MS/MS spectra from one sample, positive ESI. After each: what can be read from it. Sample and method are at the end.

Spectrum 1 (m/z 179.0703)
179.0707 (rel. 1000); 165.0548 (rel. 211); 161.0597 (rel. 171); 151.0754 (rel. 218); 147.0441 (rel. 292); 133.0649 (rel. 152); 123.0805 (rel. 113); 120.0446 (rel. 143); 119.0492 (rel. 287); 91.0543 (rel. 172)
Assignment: The ion is C10H11O3+. Estimated probability 1.00. It comes off at 318 s.
Peak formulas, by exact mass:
179.0707 C10H11O3+ precursor
165.0548 C9H9O3+ (loss of CH2)
161.0597 C10H9O2+ (loss of H2O)
151.0754 C9H11O2+ (loss of CO)
147.0441 C9H7O2+ (loss of CH4O)
133.0649 C9H9O+ (loss of CH2O2)
123.0805 C8H11O+ (loss of C2O2)
119.0492 C8H7O+ (loss of C2H4O2)
91.0543 C7H7+ (loss of C3H4O3)

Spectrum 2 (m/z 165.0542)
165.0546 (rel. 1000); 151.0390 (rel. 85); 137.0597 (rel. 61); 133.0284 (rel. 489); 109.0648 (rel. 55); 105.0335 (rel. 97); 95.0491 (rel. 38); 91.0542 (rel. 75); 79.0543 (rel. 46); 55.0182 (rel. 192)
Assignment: The ion is C9H9O3+. Estimated probability 1.00. It comes off at 318 s.
Peak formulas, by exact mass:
165.0546 C9H9O3+ precursor
151.0390 C8H7O3+ (loss of CH2)
137.0597 C8H9O2+ (loss of CO)
133.0284 C8H5O2+ (loss of CH4O)
109.0648 C7H9O+ (loss of C2O2)
105.0335 C7H5O+ (loss of C2H4O2)
95.0491 C6H7O+ (loss of C3H2O2)
91.0542 C7H7+ (loss of C2H2O3)
79.0543 C6H7+ (loss of C3H2O3)
55.0182 C3H3O+

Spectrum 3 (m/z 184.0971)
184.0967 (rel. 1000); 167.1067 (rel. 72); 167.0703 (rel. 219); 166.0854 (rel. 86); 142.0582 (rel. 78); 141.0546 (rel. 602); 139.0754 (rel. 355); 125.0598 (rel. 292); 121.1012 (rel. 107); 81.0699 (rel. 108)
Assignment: C9H14NO3+; most likely C9H13NO3 as [M+H]+. No structure assigned. Estimated probability 0.73. It comes off at 332 s.
Peak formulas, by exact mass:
184.0967 C9H14NO3+ precursor
167.0703 C9H11O3+ (loss of NH3)
166.0854 C9H12NO2+ (loss of H2O)
141.0546 C7H9O3+ (loss of C2H5N)
139.0754 C8H11O2+ (loss of CH3NO)
125.0598 C7H9O2+ (loss of C2H5NO)
81.0699 C6H9+

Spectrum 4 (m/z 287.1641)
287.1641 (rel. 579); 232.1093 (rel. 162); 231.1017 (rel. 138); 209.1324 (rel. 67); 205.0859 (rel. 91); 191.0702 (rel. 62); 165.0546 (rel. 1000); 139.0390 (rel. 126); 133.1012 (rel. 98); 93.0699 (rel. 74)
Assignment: The ion is C18H23O3+. Estimated probability 0.99. It comes off at 320 s.
Peak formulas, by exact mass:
287.1641 C18H23O3+ precursor
232.1093 C14H16O3+•
231.1017 C14H15O3+ (loss of C4H8)
209.1324 C16H17+ (loss of C2H6O3)
205.0859 C12H13O3+ (loss of C6H10)
191.0702 C11H11O3+ (loss of C7H12)
165.0546 C9H9O3+
139.0390 C7H7O3+
93.0699 C7H9+

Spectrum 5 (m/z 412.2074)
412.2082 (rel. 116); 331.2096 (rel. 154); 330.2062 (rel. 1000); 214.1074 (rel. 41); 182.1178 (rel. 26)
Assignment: No confident match or formula. It comes off at 326 s.

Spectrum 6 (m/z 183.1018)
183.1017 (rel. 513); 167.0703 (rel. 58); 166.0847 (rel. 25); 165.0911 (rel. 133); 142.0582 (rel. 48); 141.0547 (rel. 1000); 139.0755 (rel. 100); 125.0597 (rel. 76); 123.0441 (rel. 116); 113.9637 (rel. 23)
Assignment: Level 3: related to the [M+H]+ ion of 2-Methyl-5-(prop-1-en-2-yl)cyclohex-3-enone, C=C(C)C1C=CC(C)C(=O)C1, with +O2 (+31.9898 Da). (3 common, 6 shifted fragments) That gives C10H14O3 ([M+H]+). Likely change: two more oxygens. The formula is firmer than the structure. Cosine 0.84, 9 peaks. It comes off at 310 s.
Peak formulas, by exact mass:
183.1017 C10H15O3+ precursor
165.0911 C10H13O2+ (loss of H2O)
141.0547 C7H9O3+ (loss of C3H6)
139.0755 C8H11O2+ (loss of C2H4O)
125.0597 C7H9O2+ (loss of C3H6O)
123.0441 C7H7O2+ (loss of C3H8O)

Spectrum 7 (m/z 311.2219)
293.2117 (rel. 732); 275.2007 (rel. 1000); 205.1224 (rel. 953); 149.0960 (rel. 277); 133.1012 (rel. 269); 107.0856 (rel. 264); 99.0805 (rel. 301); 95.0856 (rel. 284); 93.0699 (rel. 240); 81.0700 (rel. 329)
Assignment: The ion is C18H31O4+. Estimated probability 1.00. It comes off at 309 s.
Peak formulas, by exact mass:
293.2117 C18H29O3+ (loss of H2O)
275.2007 C18H27O2+ (loss of 2 H2O)
149.0960 C10H13O+
107.0856 C8H11+
99.0805 C6H11O+
95.0856 C7H11+
93.0699 C7H9+
81.0700 C6H9+

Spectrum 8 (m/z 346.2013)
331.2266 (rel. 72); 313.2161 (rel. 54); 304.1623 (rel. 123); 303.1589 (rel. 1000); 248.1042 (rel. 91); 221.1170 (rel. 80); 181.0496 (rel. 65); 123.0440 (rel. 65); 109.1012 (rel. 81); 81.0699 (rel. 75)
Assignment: The ion is C20H28NO4+. Estimated probability 0.91. It comes off at 333 s.
Peak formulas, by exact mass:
303.1589 C18H23O4+ (loss of C2H5N)
221.1170 C13H17O3+
181.0496 C9H9O4+
123.0440 C7H7O2+
109.1012 C8H13+
81.0699 C6H9+

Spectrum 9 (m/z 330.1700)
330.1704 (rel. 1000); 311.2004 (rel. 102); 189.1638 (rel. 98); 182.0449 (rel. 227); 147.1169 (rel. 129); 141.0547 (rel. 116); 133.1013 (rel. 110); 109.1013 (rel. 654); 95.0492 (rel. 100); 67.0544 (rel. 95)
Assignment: The ion is C19H24NO4+. Estimated probability 0.99. It comes off at 317 s.
Peak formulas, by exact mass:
330.1704 C19H24NO4+ precursor
189.1638 C14H21+
182.0449 C8H8NO4+
141.0547 C7H9O3+
109.1013 C8H13+
95.0492 C6H7O+
67.0544 C5H7+

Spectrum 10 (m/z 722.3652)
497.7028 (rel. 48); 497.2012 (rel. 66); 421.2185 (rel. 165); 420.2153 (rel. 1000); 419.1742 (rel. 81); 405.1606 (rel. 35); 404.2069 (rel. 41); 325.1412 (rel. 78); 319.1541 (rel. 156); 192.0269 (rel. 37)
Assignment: Unknown. It comes off at 336 s.

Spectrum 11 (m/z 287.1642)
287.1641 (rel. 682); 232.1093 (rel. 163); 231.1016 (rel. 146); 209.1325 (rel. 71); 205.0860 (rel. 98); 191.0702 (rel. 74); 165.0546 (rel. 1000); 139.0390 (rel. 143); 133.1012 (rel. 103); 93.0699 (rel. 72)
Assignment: The ion is C18H23O3+. Estimated probability 0.99. It comes off at 332 s.
Peak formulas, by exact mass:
287.1641 C18H23O3+ precursor
232.1093 C14H16O3+•
231.1016 C14H15O3+ (loss of C4H8)
209.1325 C16H17+ (loss of C2H6O3)
205.0860 C12H13O3+ (loss of C6H10)
191.0702 C11H11O3+ (loss of C7H12)
165.0546 C9H9O3+
139.0390 C7H7O3+
93.0699 C7H9+

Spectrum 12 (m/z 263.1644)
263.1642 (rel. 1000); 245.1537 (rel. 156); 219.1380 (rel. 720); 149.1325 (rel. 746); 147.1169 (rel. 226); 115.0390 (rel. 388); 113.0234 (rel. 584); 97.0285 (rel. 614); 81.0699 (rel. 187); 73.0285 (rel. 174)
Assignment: C16H23O3+; most likely C16H22O3 as [M+H]+. No structure assigned. Estimated probability 0.75. It comes off at 326 s.
Peak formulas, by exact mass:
263.1642 C16H23O3+ precursor
245.1537 C16H21O2+ (loss of H2O)
219.1380 C14H19O2+ (loss of C2H4O)
149.1325 C11H17+
115.0390 C5H7O3+
113.0234 C5H5O3+
97.0285 C5H5O2+
81.0699 C6H9+
73.0285 C3H5O2+

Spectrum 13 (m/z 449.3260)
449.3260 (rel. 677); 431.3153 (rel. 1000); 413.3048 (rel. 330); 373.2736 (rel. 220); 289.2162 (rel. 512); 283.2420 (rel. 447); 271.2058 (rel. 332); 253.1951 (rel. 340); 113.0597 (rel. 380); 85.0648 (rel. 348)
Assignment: The ion is C27H45O5+. Estimated probability 1.00. It comes off at 315 s.
Peak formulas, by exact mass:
449.3260 C27H45O5+ precursor
431.3153 C27H43O4+ (loss of H2O)
413.3048 C27H41O3+ (loss of 2 H2O)
373.2736 C24H37O3+ (loss of C3H8O2)
289.2162 C19H29O2+
283.2420 C21H31+
271.2058 C19H27O+
113.0597 C6H9O2+
85.0648 C5H9O+

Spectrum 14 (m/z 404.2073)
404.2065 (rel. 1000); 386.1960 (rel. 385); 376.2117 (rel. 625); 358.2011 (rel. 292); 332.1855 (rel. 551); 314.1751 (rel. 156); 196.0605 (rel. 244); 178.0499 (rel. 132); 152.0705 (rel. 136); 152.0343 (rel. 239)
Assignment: C22H30NO6+; most likely C22H29NO6 as [M+H]+. No structure assigned. Estimated probability 0.97. It comes off at 335 s.
Peak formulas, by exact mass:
404.2065 C22H30NO6+ precursor
386.1960 C22H28NO5+ (loss of H2O)
376.2117 C21H30NO5+ (loss of CO)
358.2011 C21H28NO4+ (loss of CH2O2)
332.1855 C19H26NO4+ (loss of C3H4O2)
314.1751 C19H24NO3+ (loss of C3H6O3)
196.0605 C9H10NO4+
178.0499 C9H8NO3+
152.0705 C8H10NO2+
152.0343 C7H6NO3+

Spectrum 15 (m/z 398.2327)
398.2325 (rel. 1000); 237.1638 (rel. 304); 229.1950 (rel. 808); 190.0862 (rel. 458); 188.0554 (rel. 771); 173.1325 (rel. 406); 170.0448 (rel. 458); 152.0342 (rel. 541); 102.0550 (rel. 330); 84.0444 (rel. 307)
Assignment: C24H32NO4+; most likely C24H31NO4 as [M+H]+. No structure assigned. Estimated probability 0.90. It comes off at 316 s.
Chance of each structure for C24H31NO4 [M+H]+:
0.15 Altercrasin E, CC=CC1C=C2C=CC3CC(C)CCC3C2(C)C(=O)C12C(=O)NC(C(C)O)C2=O
0.10 CC=CC=CC1C=CC2CC(C)C=CC2C1(C)C(O)=C1C(=O)NC(C(C)O)C1=O (in silico)
0.75 something else
Peak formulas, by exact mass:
398.2325 C24H32NO4+ precursor
237.1638 C18H21+
229.1950 C17H25+
190.0862 C11H12NO2+
173.1325 C13H17+
170.0448 C7H8NO4+
152.0342 C7H6NO3+
102.0550 C4H8NO2+
84.0444 C4H6NO+

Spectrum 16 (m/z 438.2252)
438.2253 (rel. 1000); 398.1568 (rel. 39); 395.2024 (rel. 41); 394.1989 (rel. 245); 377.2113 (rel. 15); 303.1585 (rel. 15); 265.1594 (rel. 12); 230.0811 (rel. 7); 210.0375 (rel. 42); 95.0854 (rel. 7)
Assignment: C24H33NNaO5+; most likely C24H33NO5 as [M+Na]+. No structure assigned. Estimated probability 0.93. It comes off at 304 s.
Peak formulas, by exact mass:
438.2253 C24H33NNaO5+ precursor
394.1989 C22H29NNaO4+ (loss of C2H4O)
303.1585 C18H23O4+
265.1594 C19H21O+
210.0375 C7H9NNaO5+

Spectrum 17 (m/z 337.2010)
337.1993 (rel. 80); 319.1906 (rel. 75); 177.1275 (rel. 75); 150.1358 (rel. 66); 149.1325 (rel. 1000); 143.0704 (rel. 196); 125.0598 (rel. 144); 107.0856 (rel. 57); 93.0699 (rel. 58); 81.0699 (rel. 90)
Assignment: Ion formula probably C19H29O5+. Estimated probability 0.83. It comes off at 326 s.
Peak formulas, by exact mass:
337.1993 C19H29O5+ precursor
319.1906 C19H27O4+ (loss of H2O)
177.1275 C12H17O+
149.1325 C11H17+
143.0704 C7H11O3+
125.0598 C7H9O2+
107.0856 C8H11+
93.0699 C7H9+
81.0699 C6H9+

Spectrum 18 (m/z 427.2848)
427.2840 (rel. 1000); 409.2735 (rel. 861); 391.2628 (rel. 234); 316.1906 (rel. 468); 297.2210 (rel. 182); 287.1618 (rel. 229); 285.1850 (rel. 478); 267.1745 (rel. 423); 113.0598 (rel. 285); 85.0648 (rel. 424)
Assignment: The ion is C27H39O4+. Estimated probability 0.99. It comes off at 307 s.
Peak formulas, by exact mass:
427.2840 C27H39O4+ precursor
409.2735 C27H37O3+ (loss of H2O)
391.2628 C27H35O2+ (loss of 2 H2O)
297.2210 C21H29O+
285.1850 C19H25O2+
267.1745 C19H23O+
113.0598 C6H9O2+
85.0648 C5H9O+

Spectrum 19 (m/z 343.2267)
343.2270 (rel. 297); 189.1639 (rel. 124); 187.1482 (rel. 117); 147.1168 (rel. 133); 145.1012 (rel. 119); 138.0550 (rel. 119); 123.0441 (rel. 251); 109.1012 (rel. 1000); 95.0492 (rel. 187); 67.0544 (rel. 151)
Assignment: The ion is C22H31O3+. Class: Prenol lipids. Estimated probability 1.00. It comes off at 327 s.
Peak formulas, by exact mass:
343.2270 C22H31O3+ precursor
189.1639 C14H21+
187.1482 C14H19+
145.1012 C11H13+
123.0441 C7H7O2+
109.1012 C8H13+
95.0492 C6H7O+
67.0544 C5H7+

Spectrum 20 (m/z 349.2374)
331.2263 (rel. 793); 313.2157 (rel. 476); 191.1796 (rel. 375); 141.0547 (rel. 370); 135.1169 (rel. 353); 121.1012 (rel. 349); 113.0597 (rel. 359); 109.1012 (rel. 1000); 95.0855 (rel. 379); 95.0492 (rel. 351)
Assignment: The ion is C21H33O4+. Class: Prenol lipids. Estimated probability 1.00. It comes off at 308 s.
Peak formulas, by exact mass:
331.2263 C21H31O3+ (loss of H2O)
313.2157 C21H29O2+ (loss of 2 H2O)
191.1796 C14H23+
141.0547 C7H9O3+
135.1169 C10H15+
113.0597 C6H9O2+
109.1012 C8H13+
95.0855 C7H11+
95.0492 C6H7O+

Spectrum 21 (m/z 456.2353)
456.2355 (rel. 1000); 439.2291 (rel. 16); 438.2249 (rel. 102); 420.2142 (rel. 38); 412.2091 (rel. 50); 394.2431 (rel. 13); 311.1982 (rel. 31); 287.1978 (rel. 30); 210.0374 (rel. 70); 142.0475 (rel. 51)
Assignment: C24H35NNaO6+; most likely C24H35NO6 as [M+Na]+. No structure assigned. Estimated probability 0.97. It comes off at 327 s.
Peak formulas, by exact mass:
456.2355 C24H35NNaO6+ precursor
438.2249 C24H33NNaO5+ (loss of H2O)
412.2091 C22H31NNaO5+ (loss of C2H4O)
311.1982 C19H28NaO2+
287.1978 C17H28NaO2+
210.0374 C7H9NNaO5+
142.0475 C4H9NNaO3+

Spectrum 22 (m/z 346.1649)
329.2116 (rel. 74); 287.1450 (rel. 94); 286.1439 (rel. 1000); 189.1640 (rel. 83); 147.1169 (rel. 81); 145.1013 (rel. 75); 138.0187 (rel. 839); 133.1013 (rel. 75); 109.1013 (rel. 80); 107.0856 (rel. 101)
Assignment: C19H24NO5+; most likely C19H23NO5 as [M+H]+. No structure assigned. Estimated probability 0.93. It comes off at 303 s.
Peak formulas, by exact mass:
286.1439 C17H20NO3+ (loss of C2H4O2)
189.1640 C14H21+
145.1013 C11H13+
138.0187 C6H4NO3+
109.1013 C8H13+
107.0856 C8H11+

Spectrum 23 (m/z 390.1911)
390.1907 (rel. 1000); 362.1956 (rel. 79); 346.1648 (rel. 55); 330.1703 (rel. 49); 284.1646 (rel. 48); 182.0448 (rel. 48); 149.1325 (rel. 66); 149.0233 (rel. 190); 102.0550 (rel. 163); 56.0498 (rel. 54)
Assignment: C21H28NO6+; most likely C21H27NO6 as [M+H]+. No structure assigned. Estimated probability 0.70. It comes off at 316 s.
Peak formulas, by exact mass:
390.1907 C21H28NO6+ precursor
362.1956 C20H28NO5+ (loss of CO)
346.1648 C19H24NO5+ (loss of C2H4O)
330.1703 C19H24NO4+ (loss of C2H4O2)
284.1646 C18H22NO2+
182.0448 C8H8NO4+
149.1325 C11H17+
149.0233 C8H5O3+
102.0550 C4H8NO2+
56.0498 C3H6N+

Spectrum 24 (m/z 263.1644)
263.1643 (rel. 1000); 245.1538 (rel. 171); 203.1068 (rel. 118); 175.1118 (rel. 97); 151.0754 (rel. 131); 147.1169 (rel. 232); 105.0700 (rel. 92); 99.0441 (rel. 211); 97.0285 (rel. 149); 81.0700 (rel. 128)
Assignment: The ion is C16H23O3+. Estimated probability 0.99. It comes off at 304 s.
Peak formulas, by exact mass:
263.1643 C16H23O3+ precursor
245.1538 C16H21O2+ (loss of H2O)
203.1068 C13H15O2+ (loss of C3H8O)
175.1118 C12H15O+ (loss of C4H8O2)
151.0754 C9H11O2+
105.0700 C8H9+
99.0441 C5H7O2+
97.0285 C5H5O2+
81.0700 C6H9+

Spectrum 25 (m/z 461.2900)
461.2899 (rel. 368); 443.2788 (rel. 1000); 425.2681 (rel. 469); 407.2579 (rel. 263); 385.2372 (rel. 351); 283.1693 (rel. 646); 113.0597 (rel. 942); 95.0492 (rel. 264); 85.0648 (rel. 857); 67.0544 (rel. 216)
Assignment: The ion is C27H41O6+. Estimated probability 1.00. It comes off at 309 s.
Peak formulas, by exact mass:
461.2899 C27H41O6+ precursor
443.2788 C27H39O5+ (loss of H2O)
425.2681 C27H37O4+ (loss of 2 H2O)
407.2579 C27H35O3+ (loss of 3 H2O)
385.2372 C24H33O4+ (loss of C3H8O2)
283.1693 C19H23O2+
113.0597 C6H9O2+
95.0492 C6H7O+
85.0648 C5H9O+
67.0544 C5H7+

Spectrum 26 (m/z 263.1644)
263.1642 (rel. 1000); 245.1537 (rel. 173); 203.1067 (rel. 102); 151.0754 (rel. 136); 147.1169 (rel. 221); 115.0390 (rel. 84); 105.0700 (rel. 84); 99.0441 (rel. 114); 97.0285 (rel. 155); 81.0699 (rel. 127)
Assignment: The ion is C16H23O3+. Estimated probability 1.00. It comes off at 315 s.
Chance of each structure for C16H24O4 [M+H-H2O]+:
0.28 CC1CCCC=CC2CC(O)CC2C(O)C=CC(=O)O1
0.72 something else
Peak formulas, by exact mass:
263.1642 C16H23O3+ precursor
245.1537 C16H21O2+ (loss of H2O)
203.1067 C13H15O2+ (loss of C3H8O)
151.0754 C9H11O2+
115.0390 C5H7O3+
105.0700 C8H9+
99.0441 C5H7O2+
97.0285 C5H5O2+
81.0699 C6H9+

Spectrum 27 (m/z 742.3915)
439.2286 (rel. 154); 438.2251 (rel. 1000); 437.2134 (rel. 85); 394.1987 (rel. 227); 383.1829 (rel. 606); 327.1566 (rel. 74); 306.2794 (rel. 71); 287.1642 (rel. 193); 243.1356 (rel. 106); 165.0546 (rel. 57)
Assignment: Unknown. It comes off at 321 s.

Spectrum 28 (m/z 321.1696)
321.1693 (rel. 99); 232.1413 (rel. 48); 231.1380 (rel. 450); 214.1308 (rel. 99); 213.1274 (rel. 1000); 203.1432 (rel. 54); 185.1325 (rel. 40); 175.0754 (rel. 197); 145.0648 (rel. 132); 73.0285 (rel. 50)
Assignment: C18H25O5+; most likely C18H24O5 as [M+H]+. No structure assigned. Estimated probability 0.93. It comes off at 303 s.
Peak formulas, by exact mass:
321.1693 C18H25O5+ precursor
231.1380 C15H19O2+ (loss of C3H6O3)
213.1274 C15H17O+
203.1432 C14H19O+
185.1325 C14H17+
175.0754 C11H11O2+
145.0648 C10H9O+
73.0285 C3H5O2+

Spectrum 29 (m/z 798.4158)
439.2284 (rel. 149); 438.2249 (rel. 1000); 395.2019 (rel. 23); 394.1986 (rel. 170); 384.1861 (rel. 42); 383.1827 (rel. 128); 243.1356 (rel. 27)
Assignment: No annotation. It comes off at 318 s.

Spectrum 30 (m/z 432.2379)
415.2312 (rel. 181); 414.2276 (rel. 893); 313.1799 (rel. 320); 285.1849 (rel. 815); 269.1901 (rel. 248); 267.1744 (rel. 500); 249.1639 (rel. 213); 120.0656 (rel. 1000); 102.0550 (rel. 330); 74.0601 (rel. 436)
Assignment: The ion is C24H34NO6+. Estimated probability 1.00. It comes off at 328 s.
Peak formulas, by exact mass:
414.2276 C24H32NO5+ (loss of H2O)
313.1799 C20H25O3+
285.1849 C19H25O2+
269.1901 C19H25O+
267.1744 C19H23O+
249.1639 C19H21+
120.0656 C4H10NO3+
102.0550 C4H8NO2+
74.0601 C3H8NO+

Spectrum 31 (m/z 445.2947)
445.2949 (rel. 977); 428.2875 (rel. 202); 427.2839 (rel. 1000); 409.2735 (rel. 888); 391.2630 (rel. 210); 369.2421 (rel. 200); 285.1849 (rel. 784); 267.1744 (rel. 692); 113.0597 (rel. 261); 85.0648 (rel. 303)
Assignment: The ion is C27H41O5+. Estimated probability 1.00. It comes off at 307 s.
Peak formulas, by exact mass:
445.2949 C27H41O5+ precursor
427.2839 C27H39O4+ (loss of H2O)
409.2735 C27H37O3+ (loss of 2 H2O)
391.2630 C27H35O2+ (loss of 3 H2O)
369.2421 C24H33O3+ (loss of C3H8O2)
285.1849 C19H25O2+
267.1744 C19H23O+
113.0597 C6H9O2+
85.0648 C5H9O+

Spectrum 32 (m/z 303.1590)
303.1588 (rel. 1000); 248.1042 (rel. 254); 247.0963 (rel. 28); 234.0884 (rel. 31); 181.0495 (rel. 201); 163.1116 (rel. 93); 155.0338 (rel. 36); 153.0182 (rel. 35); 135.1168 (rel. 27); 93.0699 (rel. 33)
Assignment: The ion is C18H23O4+. Estimated probability 0.99. It comes off at 331 s.
Peak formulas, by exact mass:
303.1588 C18H23O4+ precursor
248.1042 C14H16O4+•
247.0963 C14H15O4+ (loss of C4H8)
234.0884 C13H14O4+•
181.0495 C9H9O4+
163.1116 C11H15O+
155.0338 C7H7O4+
153.0182 C7H5O4+
135.1168 C10H15+
93.0699 C7H9+

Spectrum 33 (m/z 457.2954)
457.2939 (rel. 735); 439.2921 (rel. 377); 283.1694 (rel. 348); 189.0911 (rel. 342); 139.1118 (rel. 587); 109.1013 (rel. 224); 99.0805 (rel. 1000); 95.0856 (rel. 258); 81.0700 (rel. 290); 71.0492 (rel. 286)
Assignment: The ion is C28H41O5+. Estimated probability 1.00. It comes off at 311 s.
Peak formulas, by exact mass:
457.2939 C28H41O5+ precursor
283.1694 C19H23O2+
189.0911 C12H13O2+
139.1118 C9H15O+
109.1013 C8H13+
99.0805 C6H11O+
95.0856 C7H11+
81.0700 C6H9+
71.0492 C4H7O+

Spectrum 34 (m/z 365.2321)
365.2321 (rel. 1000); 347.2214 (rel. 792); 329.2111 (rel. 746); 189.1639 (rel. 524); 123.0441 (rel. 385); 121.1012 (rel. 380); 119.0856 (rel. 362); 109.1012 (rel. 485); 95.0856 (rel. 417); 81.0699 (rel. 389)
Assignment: The ion is C21H33O5+. Estimated probability 1.00. It comes off at 316 s.
Peak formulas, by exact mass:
365.2321 C21H33O5+ precursor
347.2214 C21H31O4+ (loss of H2O)
329.2111 C21H29O3+ (loss of 2 H2O)
189.1639 C14H21+
123.0441 C7H7O2+
119.0856 C9H11+
109.1012 C8H13+
95.0856 C7H11+
81.0699 C6H9+

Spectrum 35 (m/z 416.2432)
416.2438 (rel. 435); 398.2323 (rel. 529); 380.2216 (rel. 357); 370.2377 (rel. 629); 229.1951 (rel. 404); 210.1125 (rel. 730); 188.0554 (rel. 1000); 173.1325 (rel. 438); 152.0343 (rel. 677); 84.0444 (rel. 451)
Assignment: The ion is C24H34NO5+. Estimated probability 1.00. It comes off at 305 s.
Peak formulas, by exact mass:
416.2438 C24H34NO5+ precursor
398.2323 C24H32NO4+ (loss of H2O)
380.2216 C24H30NO3+ (loss of 2 H2O)
370.2377 C23H32NO3+ (loss of CH2O2)
229.1951 C17H25+
210.1125 C11H16NO3+
188.0554 C7H10NO5+
173.1325 C13H17+
152.0343 C7H6NO3+
84.0444 C4H6NO+

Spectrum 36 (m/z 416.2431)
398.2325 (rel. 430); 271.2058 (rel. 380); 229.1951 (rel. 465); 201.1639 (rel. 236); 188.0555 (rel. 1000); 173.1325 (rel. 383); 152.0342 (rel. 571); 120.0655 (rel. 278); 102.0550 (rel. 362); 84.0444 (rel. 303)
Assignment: The ion is C24H34NO5+. Estimated probability 1.00. It comes off at 322 s.
Peak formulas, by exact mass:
398.2325 C24H32NO4+ (loss of H2O)
271.2058 C19H27O+
229.1951 C17H25+
201.1639 C15H21+
188.0555 C7H10NO5+
173.1325 C13H17+
152.0342 C7H6NO3+
120.0655 C4H10NO3+
102.0550 C4H8NO2+
84.0444 C4H6NO+

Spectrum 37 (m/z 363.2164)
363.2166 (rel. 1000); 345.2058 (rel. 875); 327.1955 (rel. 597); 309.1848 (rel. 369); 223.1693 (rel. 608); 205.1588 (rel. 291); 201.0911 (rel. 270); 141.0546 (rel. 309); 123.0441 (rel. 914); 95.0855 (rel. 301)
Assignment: The ion is C21H31O5+. Class: Prenol lipids. Estimated probability 1.00. It comes off at 323 s.
Peak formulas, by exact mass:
363.2166 C21H31O5+ precursor
345.2058 C21H29O4+ (loss of H2O)
327.1955 C21H27O3+ (loss of 2 H2O)
309.1848 C21H25O2+ (loss of 3 H2O)
223.1693 C14H23O2+
205.1588 C14H21O+
201.0911 C13H13O2+
141.0546 C7H9O3+
123.0441 C7H7O2+
95.0855 C7H11+

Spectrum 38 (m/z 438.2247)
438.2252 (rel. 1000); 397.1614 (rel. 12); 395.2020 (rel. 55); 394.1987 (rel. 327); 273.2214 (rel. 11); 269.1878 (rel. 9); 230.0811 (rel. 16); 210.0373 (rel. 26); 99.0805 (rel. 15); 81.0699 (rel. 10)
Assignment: C24H33NNaO5+; most likely C24H33NO5 as [M+Na]+. No structure assigned. Estimated probability 0.95. It comes off at 322 s.
Peak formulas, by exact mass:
438.2252 C24H33NNaO5+ precursor
394.1987 C22H29NNaO4+ (loss of C2H4O)
230.0811 C13H12NO3+
210.0373 C7H9NNaO5+
99.0805 C6H11O+

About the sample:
Species: Alternaria
MS platform: Q Exactive
Sample: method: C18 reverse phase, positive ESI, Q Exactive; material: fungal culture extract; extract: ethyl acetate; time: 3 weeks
Dataset: Chemical and Genetic Fungal Diversity
